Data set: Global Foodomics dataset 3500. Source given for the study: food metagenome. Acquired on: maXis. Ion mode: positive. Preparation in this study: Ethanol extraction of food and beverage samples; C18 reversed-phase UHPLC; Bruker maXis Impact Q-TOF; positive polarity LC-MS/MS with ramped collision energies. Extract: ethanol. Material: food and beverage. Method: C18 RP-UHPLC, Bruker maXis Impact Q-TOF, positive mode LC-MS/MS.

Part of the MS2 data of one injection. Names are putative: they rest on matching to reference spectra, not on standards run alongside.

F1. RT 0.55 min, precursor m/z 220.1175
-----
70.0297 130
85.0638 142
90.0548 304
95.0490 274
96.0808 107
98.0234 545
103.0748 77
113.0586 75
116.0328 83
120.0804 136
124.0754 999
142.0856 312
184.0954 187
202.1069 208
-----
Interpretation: C9H17NO5, [M+H]+: pantothenic acid or an isomer (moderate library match). CC(C)(CO)C(O)C(=O)NCCC(=O)O. Belongs to Organic oxygen compounds > Organooxygen compounds.
Peak assignments: 202.1069 C9H16NO4+ (H2O lost) | 184.0954 C9H14NO3+ (2 H2O lost) | 142.0856 C7H12NO2+ (C2H6O3 lost) | 124.0754 C7H10NO+ (C2H8O4 lost) | 113.0586 C6H9O2+ (C3H9NO3 lost) | 103.0748 C5H11O2+ (C4H7NO3 lost) | 98.0234 C4H4NO2+ (C5H14O3 lost) | 96.0808 C6H10N+ (C3H8O5 lost) | 95.0490 C6H7O+ (C3H11NO4 lost) | 90.0548 C3H8NO2+ (C6H10O3 lost) | 85.0638 C5H9O+ (C4H9NO4 lost)

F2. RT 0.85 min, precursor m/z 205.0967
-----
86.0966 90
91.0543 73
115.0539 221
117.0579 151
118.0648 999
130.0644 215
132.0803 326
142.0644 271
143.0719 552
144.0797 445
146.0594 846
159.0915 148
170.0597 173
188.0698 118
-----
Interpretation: Tryptophan, C11H12N2O2, [M+H]+, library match (level 2). SMILES NC(Cc1c[nH]c2ccccc12)C(=O)O. (Organoheterocyclic compounds / Indoles and derivatives).
Peak assignments: 188.0698 C11H10NO2+ (NH3 lost) | 170.0597 C11H8NO+ (H2O + NH3 lost) | 159.0915 C10H11N2+ tryptophan immonium | 146.0594 C9H8NO+ (C2H5NO lost) | 144.0797 C10H10N+ (CH3NO2 lost) | 143.0719 C10H9N+• | 142.0644 C10H8N+ (CH5NO2 lost) | 132.0803 C9H10N+ (*Cc1c[nH]c2ccccc12) | 130.0644 C9H8N+ indolylmethyl (quinolinium) | 118.0648 C8H8N+ (*c1c[nH]c2ccccc12) | 117.0579 C8H7N+• | 115.0539 C9H7+ (C2H6N2O2 lost) | 91.0543 C7H7+ (C4H6N2O2 lost)

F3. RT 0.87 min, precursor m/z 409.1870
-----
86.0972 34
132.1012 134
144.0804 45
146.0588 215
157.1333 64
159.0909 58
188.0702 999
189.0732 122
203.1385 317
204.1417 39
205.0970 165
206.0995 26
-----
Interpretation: Ion formula C22H25N4O4+; adduct and structure open. Likely class: Indoles and derivatives.
Peak assignments: 205.0970 C11H13N2O2+ | 188.0702 C11H10NO2+ | 159.0909 C10H11N2+ | 157.1333 C8H17N2O+ | 146.0588 C9H8NO+ | 144.0804 C10H10N+ | 132.1012 C6H14NO2+
Structure candidates for C11H12N2O2 [2M+H]+, most likely first: Tryptophan, NC(Cc1c[nH]c2ccccc12)C(=O)O, p=0.30 | other, p=0.70

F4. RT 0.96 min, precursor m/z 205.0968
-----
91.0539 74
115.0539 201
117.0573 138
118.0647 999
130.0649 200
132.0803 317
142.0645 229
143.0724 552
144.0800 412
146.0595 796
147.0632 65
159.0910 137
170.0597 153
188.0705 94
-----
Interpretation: Neutral formula C11H12N2O2 ([M+H]+); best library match Tryptophan, SMILES NC(Cc1c[nH]c2ccccc12)C(=O)O. Compound class: Indoles and derivatives.
Peak assignments: 188.0705 C11H10NO2+ (NH3 lost) | 170.0597 C11H8NO+ (H2O + NH3 lost) | 159.0910 C10H11N2+ tryptophan immonium | 146.0595 C9H8NO+ (C2H5NO lost) | 144.0800 C10H10N+ (CH3NO2 lost) | 143.0724 C10H9N+• | 142.0645 C10H8N+ (CH5NO2 lost) | 132.0803 C9H10N+ (*Cc1c[nH]c2ccccc12) | 130.0649 C9H8N+ indolylmethyl (quinolinium) | 118.0647 C8H8N+ (*c1c[nH]c2ccccc12) | 117.0573 C8H7N+• | 115.0539 C9H7+ (C2H6N2O2 lost) | 91.0539 C7H7+ (C4H6N2O2 lost)

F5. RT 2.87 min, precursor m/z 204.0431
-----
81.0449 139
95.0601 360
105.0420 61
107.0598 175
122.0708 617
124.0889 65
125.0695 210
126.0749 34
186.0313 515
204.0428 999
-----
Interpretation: Ion C6H10N3O3S+, likely [M+H]+ of C6H9N3O3S; structure open.
Peak assignments: 204.0428 C6H10N3O3S+ precursor | 122.0708 C6H8N3+ (H2O3S lost) | 107.0598 C6H7N2+ (H3NO3S lost) | 95.0601 C5H7N2+ (CH3NO3S lost) | 81.0449 C4H5N2+ (C2H5NO3S lost)

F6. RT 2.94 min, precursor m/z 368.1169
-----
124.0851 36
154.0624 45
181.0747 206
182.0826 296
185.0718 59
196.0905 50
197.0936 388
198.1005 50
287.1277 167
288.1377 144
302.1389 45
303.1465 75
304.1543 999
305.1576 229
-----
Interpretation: Not annotated.

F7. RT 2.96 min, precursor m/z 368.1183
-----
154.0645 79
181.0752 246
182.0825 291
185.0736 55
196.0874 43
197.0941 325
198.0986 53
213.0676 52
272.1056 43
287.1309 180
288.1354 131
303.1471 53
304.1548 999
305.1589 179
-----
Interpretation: No confident match or formula.

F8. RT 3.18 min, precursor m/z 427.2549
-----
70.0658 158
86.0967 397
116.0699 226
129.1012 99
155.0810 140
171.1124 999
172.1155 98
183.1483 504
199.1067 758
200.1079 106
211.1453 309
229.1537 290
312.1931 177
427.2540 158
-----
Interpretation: Ion C20H35N4O6+, likely [M+H]+ of C20H34N4O6; structure open. Likely class: Polypeptides.
Peak assignments: 427.2540 C20H35N4O6+ precursor | 229.1537 C11H21N2O3+ (C9H14N2O3 lost) | 199.1067 C9H15N2O3+ | 183.1483 C10H19N2O+ | 171.1124 C8H15N2O2+ | 155.0810 C7H11N2O2+ | 129.1012 C6H13N2O+ | 116.0699 C5H10NO2+ | 86.0967 C5H12N+ | 70.0658 C4H8N+
Structure candidates for C20H34N4O6 [M+H]+, most likely first: CCC(C)C(NC(=O)C1CCCN1C(=O)C(N)C(C)O)C(=O)N1CCCC1C(=O)O (in silico), p=0.07 | CC(C)CC(NC(=O)C1CCCN1C(=O)C(N)C(C)O)C(=O)N1CCCC1C(=O)O (in silico), p=0.06 | other, p=0.87

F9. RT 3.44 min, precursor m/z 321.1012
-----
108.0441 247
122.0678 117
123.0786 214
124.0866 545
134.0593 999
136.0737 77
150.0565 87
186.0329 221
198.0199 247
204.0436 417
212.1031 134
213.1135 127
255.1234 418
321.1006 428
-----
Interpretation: [M+H]+, C14H16N4O3S, CC(=O)Nc1ccc(S(=O)(=O)Nc2nc(C)cc(C)n2)cc1, N4-Acetylsulfamethazine [level 2]. (Benzene and substituted derivatives).
Peak assignments: 321.1006 C14H17N4O3S+ precursor | 255.1234 C14H15N4O+ (H2O2S lost) | 213.1135 C12H13N4+ (C2H4O3S lost) | 204.0436 C6H10N3O3S+ (C8H7N lost) | 198.0199 C6H6N4O2S+• | 186.0329 C6H8N3O2S+ (*S(=O)(=O)Nc1nc(C)cc(C)n1) | 134.0593 C8H8NO+ (*c1ccc(NC(C)=O)cc1) | 124.0866 C6H10N3+ (*Nc1nc(C)cc(C)n1) | 123.0786 C6H9N3+• | 108.0441 C6H6NO+

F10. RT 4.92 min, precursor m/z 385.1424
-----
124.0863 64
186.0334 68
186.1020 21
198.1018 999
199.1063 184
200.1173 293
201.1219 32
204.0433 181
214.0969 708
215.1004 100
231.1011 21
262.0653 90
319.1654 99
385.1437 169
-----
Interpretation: Ion C18H21N6O2S+, likely [M+H]+ of C18H20N6O2S; structure open. Likely class: Benzene and substituted derivatives.
Peak assignments: 385.1437 C18H21N6O2S+ precursor | 319.1654 C18H19N6+ (H2O2S lost) | 214.0969 C12H12N3O+ (C6H9N3OS lost) | 200.1173 C12H14N3+ (C6H7N3O2S lost) | 124.0863 C6H10N3+
Structure candidates for C18H20N6O2S [M+H]+, most likely first: Cc1cc(C)nc(Nc2ccc(S(=O)(=O)Nc3nc(C)cc(C)n3)cc2)n1 (in silico), p=0.23 | other, p=0.77

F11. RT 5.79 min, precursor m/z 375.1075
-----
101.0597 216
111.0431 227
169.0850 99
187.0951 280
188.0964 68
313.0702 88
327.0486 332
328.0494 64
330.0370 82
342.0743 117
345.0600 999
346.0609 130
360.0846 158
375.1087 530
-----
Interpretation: [M+H]+ of C19H18O8. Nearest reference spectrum skullcapflavone II, COc1cccc(O)c1-c1cc(=O)c2c(O)c(OC)c(OC)c(OC)c2o1; the fit is partial, so an isomer is as likely. Compound class: Phenylpropanoids and polyketides / Flavonoids.
Peak assignments: 375.1087 C19H19O8+ precursor | 360.0846 C18H16O8+• | 345.0600 C17H13O8+ (C2H6 lost) | 342.0743 C18H14O7+• | 327.0486 C17H11O7+ (C2H8O lost)

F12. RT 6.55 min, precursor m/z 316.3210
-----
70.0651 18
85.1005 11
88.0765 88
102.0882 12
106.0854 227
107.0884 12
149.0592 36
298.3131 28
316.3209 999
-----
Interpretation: Ion formula C19H42NO2+; adduct and structure open.
Peak assignments: 316.3209 C19H42NO2+ precursor | 85.1005 C6H13+

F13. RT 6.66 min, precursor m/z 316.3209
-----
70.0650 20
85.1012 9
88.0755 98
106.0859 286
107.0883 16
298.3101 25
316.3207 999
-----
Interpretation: Ion formula C19H42NO2+; adduct and structure open.
Peak assignments: 316.3207 C19H42NO2+ precursor | 298.3101 C19H40NO+ (H2O lost)

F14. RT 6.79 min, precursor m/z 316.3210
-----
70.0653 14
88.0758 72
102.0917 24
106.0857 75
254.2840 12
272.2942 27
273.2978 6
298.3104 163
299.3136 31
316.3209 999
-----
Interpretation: Ion formula C19H42NO2+; adduct and structure open.
Peak assignments: 316.3209 C19H42NO2+ precursor | 298.3104 C19H40NO+ (H2O lost) | 272.2942 C17H38NO+ (C2H4O lost) | 254.2840 C17H36N+ (C2H6O2 lost)

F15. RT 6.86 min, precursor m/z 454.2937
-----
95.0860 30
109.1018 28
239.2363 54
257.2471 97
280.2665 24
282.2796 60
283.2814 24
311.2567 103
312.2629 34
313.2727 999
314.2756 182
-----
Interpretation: lysophosphatidylethanolamine; LPE 16:0; C21H44NO7P; [M+H]+.
Peak assignments: 313.2727 C19H37O3+ (C2H8NO4P lost) | 311.2567 C19H35O3+ (C2H10NO4P lost) | 282.2796 C18H36NO+ (C3H9O6P lost) | 257.2471 C16H33O2+ (C5H12NO5P lost) | 239.2363 C16H31O+

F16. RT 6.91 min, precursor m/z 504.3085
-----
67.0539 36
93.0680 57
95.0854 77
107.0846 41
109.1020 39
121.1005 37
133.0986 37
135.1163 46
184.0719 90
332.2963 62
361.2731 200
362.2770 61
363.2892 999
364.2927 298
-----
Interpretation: Ion formula C25H47NO7P+; adduct and structure open. Likely class: Glycerophospholipids.
Peak assignments: 363.2892 C23H39O3+ (C2H8NO4P lost) | 361.2731 C23H37O3+ (C2H10NO4P lost) | 135.1163 C10H15+ | 107.0846 C8H11+ | 95.0854 C7H11+

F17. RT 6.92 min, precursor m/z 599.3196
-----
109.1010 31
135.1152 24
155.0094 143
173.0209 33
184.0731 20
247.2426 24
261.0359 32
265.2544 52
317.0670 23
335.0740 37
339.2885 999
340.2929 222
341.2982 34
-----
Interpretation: Ion C27H52O12P+, likely [M+H]+ of C27H51O12P; structure open. Likely class: Glycerophospholipids.
Peak assignments: 339.2885 C21H39O3+ | 155.0094 C3H8O5P+

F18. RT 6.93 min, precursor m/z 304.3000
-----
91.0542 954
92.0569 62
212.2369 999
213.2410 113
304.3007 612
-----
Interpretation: Benzododecinium, CCCCCCCCCCCC[N+](C)(C)Cc1ccccc1 or a close isomer (C21H38N, [M]+). Likely class: Benzene and substituted derivatives.
Peak assignments: 304.3007 C21H38N+ precursor | 212.2369 C14H30N+ (C7H8 lost) | 91.0542 C7H7+
Structure candidates for C21H38N [M]+, most likely first: Benzododecinium, CCCCCCCCCCCC[N+](C)(C)Cc1ccccc1, p=0.96 | other, p=0.04

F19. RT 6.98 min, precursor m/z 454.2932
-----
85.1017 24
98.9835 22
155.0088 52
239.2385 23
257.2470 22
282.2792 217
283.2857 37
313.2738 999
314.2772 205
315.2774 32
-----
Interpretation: [M+H]+ of LPE 16:0, C21H44NO7P (rule-based lipid annotation).
Peak assignments: 313.2738 C19H37O3+ (C2H8NO4P lost) | 282.2792 C18H36NO+ (C3H9O6P lost)

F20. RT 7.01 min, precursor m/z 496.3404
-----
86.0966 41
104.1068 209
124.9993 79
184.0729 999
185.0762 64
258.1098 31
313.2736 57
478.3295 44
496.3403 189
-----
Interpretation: LPC 16:0, C24H50NO7P, [M+H]+; lysophosphatidylcholine by its class-specific fragments. Branching and the place of the chain on the backbone are not determined.
Peak assignments: 496.3403 C24H51NO7P+ precursor | 478.3295 C24H49NO6P+ (H2O lost) | 313.2736 C19H37O3+ (C5H14NO4P lost) | 124.9993 C2H6O4P+ | 104.1068 C5H14NO+ | 86.0966 C5H12N+

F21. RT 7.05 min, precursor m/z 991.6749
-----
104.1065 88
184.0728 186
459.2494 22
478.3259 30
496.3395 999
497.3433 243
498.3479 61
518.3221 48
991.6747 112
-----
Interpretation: Ion formula C48H101N2O14P2+; adduct and structure open. Likely class: Glycerophospholipids.
Peak assignments: 991.6747 C48H101N2O14P2+ precursor | 104.1065 C5H14NO+

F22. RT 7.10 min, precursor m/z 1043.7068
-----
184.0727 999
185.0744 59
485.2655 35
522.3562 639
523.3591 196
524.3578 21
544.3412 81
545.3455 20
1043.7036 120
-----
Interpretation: Ion formula C52H105N2O14P2+; adduct and structure open. Likely class: Glycerophospholipids.

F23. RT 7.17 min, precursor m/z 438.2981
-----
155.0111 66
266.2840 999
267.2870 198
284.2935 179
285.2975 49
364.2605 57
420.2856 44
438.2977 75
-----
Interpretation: LPE O-16:1, C21H44NO6P, [M+H]+ (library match). Compound class: ether lysophosphatidylethanolamine.
Peak assignments: 438.2977 C21H45NO6P+ precursor | 420.2856 C21H43NO5P+ (H2O lost) | 364.2605 C18H39NO4P+ (C3H6O2 lost) | 284.2935 C18H38NO+ (C3H7O5P lost) | 266.2840 C18H36N+ (C3H9O6P lost)

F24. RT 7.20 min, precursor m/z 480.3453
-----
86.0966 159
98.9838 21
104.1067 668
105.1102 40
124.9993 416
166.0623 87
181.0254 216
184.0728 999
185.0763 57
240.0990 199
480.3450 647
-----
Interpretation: Ion formula C24H51NO6P+; adduct and structure open. Likely class: Glycerophospholipids.
Peak assignments: 480.3450 C24H51NO6P+ precursor | 240.0990 C8H19NO5P+ | 181.0254 C5H10O5P+ | 166.0623 C5H13NO3P+ | 124.9993 C2H6O4P+ | 104.1067 C5H14NO+ | 86.0966 C5H12N+

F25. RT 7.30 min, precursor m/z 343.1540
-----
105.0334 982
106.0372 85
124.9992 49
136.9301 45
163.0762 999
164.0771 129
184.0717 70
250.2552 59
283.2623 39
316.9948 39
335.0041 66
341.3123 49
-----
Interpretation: Unknown.

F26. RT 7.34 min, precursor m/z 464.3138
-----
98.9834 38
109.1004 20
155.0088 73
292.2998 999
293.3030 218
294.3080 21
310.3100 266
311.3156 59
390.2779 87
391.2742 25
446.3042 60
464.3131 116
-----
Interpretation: Ion C23H47NO6P+, likely [M+H]+ of C23H46NO6P; structure open. Likely class: Glycerophospholipids.
Peak assignments: 464.3131 C23H47NO6P+ precursor | 446.3042 C23H45NO5P+ (H2O lost) | 390.2779 C20H41NO4P+ (C3H6O2 lost) | 310.3100 C20H40NO+ (C3H7O5P lost) | 292.2998 C20H38N+ (C3H9O6P lost)
Structure candidates for C23H46NO6P [M+H]+, most likely first: CCCCCC=CCC=CCCCCCCCCNCCOP(=O)(O)OCC(O)CO (in silico), p=0.14 | other, p=0.86

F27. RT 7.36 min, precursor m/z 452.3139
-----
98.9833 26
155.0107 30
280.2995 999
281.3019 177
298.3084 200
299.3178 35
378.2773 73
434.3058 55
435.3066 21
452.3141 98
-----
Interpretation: Lipid LPE O-17:1 (C22H46NO6P, [M+H]+); chains and positions are not fixed.
Peak assignments: 452.3141 C22H47NO6P+ precursor | 378.2773 C19H41NO4P+ (C3H6O2 lost) | 298.3084 C19H40NO+ (C3H7O5P lost) | 280.2995 C19H38N+ (C3H9O6P lost)

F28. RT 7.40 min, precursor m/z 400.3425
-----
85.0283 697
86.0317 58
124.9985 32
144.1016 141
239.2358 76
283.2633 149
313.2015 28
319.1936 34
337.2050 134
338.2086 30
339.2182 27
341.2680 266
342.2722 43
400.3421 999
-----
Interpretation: Level 3: CAR 16:0 | C23H45NO4 | [M+H]+.
Peak assignments: 400.3421 C23H46NO4+ precursor | 341.2680 C20H37O4+ (C3H9N lost) | 283.2633 C18H35O2+ (C5H11NO2 lost) | 239.2358 C16H31O+ (C7H15NO3 lost) | 144.1016 C7H14NO2+ | 85.0283 C4H5O2+

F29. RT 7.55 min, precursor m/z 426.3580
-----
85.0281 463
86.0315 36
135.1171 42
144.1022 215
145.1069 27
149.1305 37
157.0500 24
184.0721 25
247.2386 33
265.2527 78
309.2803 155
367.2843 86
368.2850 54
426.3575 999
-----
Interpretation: CAR 18:1, C25H47NO4, [M+H]+; acylcarnitine by its class-specific fragments.
Peak assignments: 426.3575 C25H48NO4+ precursor | 367.2843 C22H39O4+ (C3H9N lost) | 265.2527 C18H33O+ (C7H15NO3 lost) | 157.0500 C7H9O4+ | 144.1022 C7H14NO2+ | 135.1171 C10H15+ | 85.0281 C4H5O2+

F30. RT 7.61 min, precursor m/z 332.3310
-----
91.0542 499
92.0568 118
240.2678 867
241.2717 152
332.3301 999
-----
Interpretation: Benzyl-dimethyl-tetradecylammonium, CCCCCCCCCCCCCC[N+](C)(C)Cc1ccccc1 or a close isomer (C23H42N, [M]+). Likely class: Benzene and substituted derivatives.
Peak assignments: 332.3301 C23H42N+ precursor | 240.2678 C16H34N+ (C7H8 lost) | 91.0542 C7H7+
Structure candidates for C23H42N [M]+, most likely first: Benzyl-dimethyl-tetradecylammonium, CCCCCCCCCCCCCC[N+](C)(C)Cc1ccccc1, p=0.97 | other, p=0.03
